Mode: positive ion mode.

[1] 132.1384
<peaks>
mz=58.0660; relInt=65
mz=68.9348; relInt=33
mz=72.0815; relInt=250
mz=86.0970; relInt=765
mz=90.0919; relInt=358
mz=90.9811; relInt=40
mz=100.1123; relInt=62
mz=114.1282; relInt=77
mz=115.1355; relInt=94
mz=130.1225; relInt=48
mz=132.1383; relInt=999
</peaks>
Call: Ion formula C7H18NO+; adduct and structure open. Confidence 1.00. tR 58 s.
Fragment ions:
58.0660: C3H8N+ (loss of C4H10O)
72.0815: C4H10N+ (loss of C3H8O)
86.0970: C5H12N+ (loss of C2H6O)
90.0919: C4H12NO+ (loss of C3H6)
100.1123: C6H14N+ (loss of CH4O)
114.1282: C7H16N+ (loss of H2O)
132.1383: C7H18NO+ (precursor)

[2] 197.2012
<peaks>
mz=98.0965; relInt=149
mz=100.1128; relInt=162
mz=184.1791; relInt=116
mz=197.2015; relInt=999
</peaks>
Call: Ion formula C12H25N2+; adduct and structure open. Confidence 0.98. tR 67 s.
Fragment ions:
98.0965: C6H12N+ (loss of C6H13N)
100.1128: C6H14N+ (loss of C6H11N)
197.2015: C12H25N2+ (precursor)

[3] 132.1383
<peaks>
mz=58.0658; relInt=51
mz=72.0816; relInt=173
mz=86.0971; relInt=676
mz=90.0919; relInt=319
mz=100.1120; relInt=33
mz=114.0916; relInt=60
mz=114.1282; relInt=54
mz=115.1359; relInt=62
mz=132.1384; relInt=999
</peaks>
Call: Ion formula C7H18NO+; adduct and structure open. Likely class: Organonitrogen compounds. Confidence 1.00. tR 69 s.
Fragment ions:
58.0658: C3H8N+ (loss of C4H10O)
72.0816: C4H10N+ (loss of C3H8O)
86.0971: C5H12N+ (loss of C2H6O)
90.0919: C4H12NO+ (loss of C3H6)
100.1120: C6H14N+ (loss of CH4O)
114.1282: C7H16N+ (loss of H2O)
132.1384: C7H18NO+ (precursor)

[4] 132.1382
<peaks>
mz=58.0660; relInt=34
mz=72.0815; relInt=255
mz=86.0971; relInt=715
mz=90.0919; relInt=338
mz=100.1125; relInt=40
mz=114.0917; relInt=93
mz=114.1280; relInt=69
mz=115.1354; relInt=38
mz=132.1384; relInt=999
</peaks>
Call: Ion formula C7H18NO+; adduct and structure open. Likely class: Organonitrogen compounds. Confidence 1.00. tR 81 s.
Fragment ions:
58.0660: C3H8N+ (loss of C4H10O)
72.0815: C4H10N+ (loss of C3H8O)
86.0971: C5H12N+ (loss of C2H6O)
90.0919: C4H12NO+ (loss of C3H6)
100.1125: C6H14N+ (loss of CH4O)
114.1280: C7H16N+ (loss of H2O)
132.1384: C7H18NO+ (precursor)

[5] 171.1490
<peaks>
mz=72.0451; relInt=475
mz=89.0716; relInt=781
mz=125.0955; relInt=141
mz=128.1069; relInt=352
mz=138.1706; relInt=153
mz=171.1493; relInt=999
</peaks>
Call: Likely formula C9H18N2O ([M+H]+, ion C9H19N2O+). Confidence 0.91. tR 84 s.
Fragment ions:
72.0451: C3H6NO+ (loss of C6H13N)
89.0716: C3H9N2O+ (loss of C6H10)
125.0955: C8H13O+ (loss of CH6N2)
128.1069: C7H14NO+ (loss of C2H5N)
171.1493: C9H19N2O+ (precursor)

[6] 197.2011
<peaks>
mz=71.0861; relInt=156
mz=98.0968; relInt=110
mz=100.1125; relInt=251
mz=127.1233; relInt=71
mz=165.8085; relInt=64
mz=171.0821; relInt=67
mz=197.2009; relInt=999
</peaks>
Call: Ion formula C12H25N2+; adduct and structure open. Confidence 0.99. tR 86 s.
Fragment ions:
71.0861: C5H11+ (loss of C7H14N2)
98.0968: C6H12N+ (loss of C6H13N)
100.1125: C6H14N+ (loss of C6H11N)
127.1233: C7H15N2+ (loss of C5H10)
197.2009: C12H25N2+ (precursor)

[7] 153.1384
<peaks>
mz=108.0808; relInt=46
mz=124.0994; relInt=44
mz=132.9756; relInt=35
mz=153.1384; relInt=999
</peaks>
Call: Ion formula C9H17N2+; adduct and structure open. Confidence 0.98. tR 89 s.
Fragment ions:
108.0808: C7H10N+ (loss of C2H7N)
153.1384: C9H17N2+ (precursor)

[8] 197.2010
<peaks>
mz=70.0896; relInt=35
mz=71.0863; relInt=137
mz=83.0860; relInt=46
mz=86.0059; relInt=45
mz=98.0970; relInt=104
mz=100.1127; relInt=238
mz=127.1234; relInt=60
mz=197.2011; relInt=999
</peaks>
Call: Ion formula C12H25N2+; adduct and structure open. Confidence 0.99. tR 96 s.
Fragment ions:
71.0863: C5H11+ (loss of C7H14N2)
83.0860: C6H11+ (loss of C6H14N2)
98.0970: C6H12N+ (loss of C6H13N)
100.1127: C6H14N+ (loss of C6H11N)
127.1234: C7H15N2+ (loss of C5H10)
197.2011: C12H25N2+ (precursor)

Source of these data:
Source: Homo sapiens
MS platform: Thermo Scientific Q Exactive Orbitrap
Study design: Phase I dose-escalation trial of intracerebroventricular transplantation of allogeneic neural stem cells in patients with secondary progressive multiple sclerosis. CSF was profiled by metabolomics and lipidomics at run-in and at follow-up times after transplantation to see time and dose responses.
Sample: material: cerebrospinal fluid; treatment: intracerebroventricular transplantation of allogeneic neural stem cells; method: lipidomics positive mode; time: 1 month after transplantation; clinical group: secondary progressive multiple sclerosis
Data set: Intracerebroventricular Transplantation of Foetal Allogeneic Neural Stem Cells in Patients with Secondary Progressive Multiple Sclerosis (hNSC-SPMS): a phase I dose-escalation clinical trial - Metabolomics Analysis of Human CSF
